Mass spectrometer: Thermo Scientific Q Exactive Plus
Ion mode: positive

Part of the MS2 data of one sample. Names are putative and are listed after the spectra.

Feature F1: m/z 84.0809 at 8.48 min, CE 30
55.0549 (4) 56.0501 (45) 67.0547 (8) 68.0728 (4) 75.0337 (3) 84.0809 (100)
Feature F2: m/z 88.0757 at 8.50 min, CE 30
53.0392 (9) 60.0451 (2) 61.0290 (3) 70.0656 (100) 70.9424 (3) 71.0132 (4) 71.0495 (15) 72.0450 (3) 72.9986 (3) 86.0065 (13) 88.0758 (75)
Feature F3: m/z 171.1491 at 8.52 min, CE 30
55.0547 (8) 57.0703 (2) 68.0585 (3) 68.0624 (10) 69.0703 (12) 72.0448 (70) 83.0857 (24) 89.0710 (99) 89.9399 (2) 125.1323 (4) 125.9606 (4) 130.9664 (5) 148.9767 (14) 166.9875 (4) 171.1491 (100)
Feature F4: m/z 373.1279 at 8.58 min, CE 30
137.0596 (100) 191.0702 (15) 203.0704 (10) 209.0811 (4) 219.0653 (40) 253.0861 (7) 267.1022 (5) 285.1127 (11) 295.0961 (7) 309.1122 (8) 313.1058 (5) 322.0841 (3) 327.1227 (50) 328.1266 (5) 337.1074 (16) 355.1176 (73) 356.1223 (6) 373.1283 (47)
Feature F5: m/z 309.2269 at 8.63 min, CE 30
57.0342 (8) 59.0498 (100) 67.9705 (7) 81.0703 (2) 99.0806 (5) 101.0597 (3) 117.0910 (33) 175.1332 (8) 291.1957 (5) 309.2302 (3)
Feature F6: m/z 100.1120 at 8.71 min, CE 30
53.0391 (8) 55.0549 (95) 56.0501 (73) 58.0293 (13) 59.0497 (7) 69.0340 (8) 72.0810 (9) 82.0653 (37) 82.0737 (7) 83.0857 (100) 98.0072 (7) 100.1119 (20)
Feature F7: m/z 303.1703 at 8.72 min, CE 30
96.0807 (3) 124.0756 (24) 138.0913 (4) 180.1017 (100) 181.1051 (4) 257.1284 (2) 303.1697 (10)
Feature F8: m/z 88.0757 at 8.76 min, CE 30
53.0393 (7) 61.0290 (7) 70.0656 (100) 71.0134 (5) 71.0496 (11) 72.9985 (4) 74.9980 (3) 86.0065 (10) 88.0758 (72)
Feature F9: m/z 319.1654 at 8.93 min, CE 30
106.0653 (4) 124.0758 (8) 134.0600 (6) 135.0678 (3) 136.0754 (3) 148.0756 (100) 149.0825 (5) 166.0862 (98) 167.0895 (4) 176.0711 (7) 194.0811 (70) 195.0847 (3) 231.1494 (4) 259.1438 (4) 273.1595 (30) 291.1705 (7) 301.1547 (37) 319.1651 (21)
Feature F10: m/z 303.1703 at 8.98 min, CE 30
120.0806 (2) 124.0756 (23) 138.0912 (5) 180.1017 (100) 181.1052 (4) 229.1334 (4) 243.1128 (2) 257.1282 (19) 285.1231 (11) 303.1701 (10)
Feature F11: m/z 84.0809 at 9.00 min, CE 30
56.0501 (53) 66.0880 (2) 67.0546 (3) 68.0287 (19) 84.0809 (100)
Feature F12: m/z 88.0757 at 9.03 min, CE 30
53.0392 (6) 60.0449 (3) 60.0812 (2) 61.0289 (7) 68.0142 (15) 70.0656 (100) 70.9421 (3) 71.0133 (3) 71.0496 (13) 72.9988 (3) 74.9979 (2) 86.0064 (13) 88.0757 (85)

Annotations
F1 (84.0809): Composition C5H10N+; not identified further.
Structure candidates, most likely first: Prolinol, OCC1CCCN1 as [M+H-H2O]+: 0.21; piperidin-3-ol, OC1CCCNC1 as [M+H-H2O]+: 0.10; Tetrahydropyridine, C1=CNCCC1 as [M+H]+: 0.05; other: 0.64
F2 (88.0757): Composition C4H10NO+; not identified further. Possibly formed in the source.
F3 (171.1491): Ion C9H19N2O+, likely [M+H]+ of C9H18N2O; structure open.
Structure candidates for C9H18N2O [M+H]+, most likely first: 3-Cyclohexyl-1,1-dimethylurea, CN(C)C(=O)NC1CCCCC1: 0.27; other: 0.73
F4 (373.1279): Composition C20H21O7+; not identified further. Confidence 1.00.
F5 (309.2269): Fragment formulas: 117.0910 C6H13O2+, 59.0498 C3H7O+, 57.0342 C3H5O+. Ion C15H33O6+, likely [M+H]+ of C15H32O6; structure open. Class: Organooxygen compounds. Confidence 0.96.
Structure candidates for C15H32O6 [M+H]+, most likely first: PPG (5), CC(O)COC(C)COC(C)COC(C)COC(C)CO: 0.28; CC(O)COCC(C)OC(C)COCC(C)OC(C)CO: 0.08; CC(O)COC(C)COCC(C)OCC(C)OCC(C)O: 0.04; OCCCOCCCOCCCOCCCOCCCO: 0.03; other: 0.57
F6 (100.1120): Ion C6H14N+, likely [M+H]+ of C6H13N; structure open. Confidence 0.98.
Structure candidates for C6H13N [M+H]+, most likely first: Cyclohexylamine, NC1CCCCC1: 0.44; other: 0.56
F7 (303.1703): Tentative composition C17H23N2O3+.
F8 (88.0757): Assigned ions: 71.0496 C4H7O+, 70.0656 C4H8N+, 53.0393 C4H5+. Ion C4H10NO+, likely [M+H]+ of C4H9NO; structure open. Confidence 0.91.
F9 (319.1654): Ion C17H23N2O4+, likely [M+H]+ of C17H22N2O4; structure open.
F10 (303.1703): Tentative composition C17H23N2O3+.
F11 (84.0809): Composition C5H10N+; not identified further. Confidence 0.91.
Structure candidates for C5H9N [M+H]+, most likely first: 1,2,3,6-Tetrahydropyridine, C1=CCNCC1: 0.14; 2-ethylidenecyclopropan-1-amine, CC=C1CC1N: 0.09; 2-Methylbutyronitrile, CCC(C)C#N: 0.08; other: 0.69
F12 (88.0757): Fragment formulas: 71.0496 C4H7O+, 70.0656 C4H8N+. Ion C4H10NO+, likely [M+H]+ of C4H9NO; structure open. Confidence 0.91.
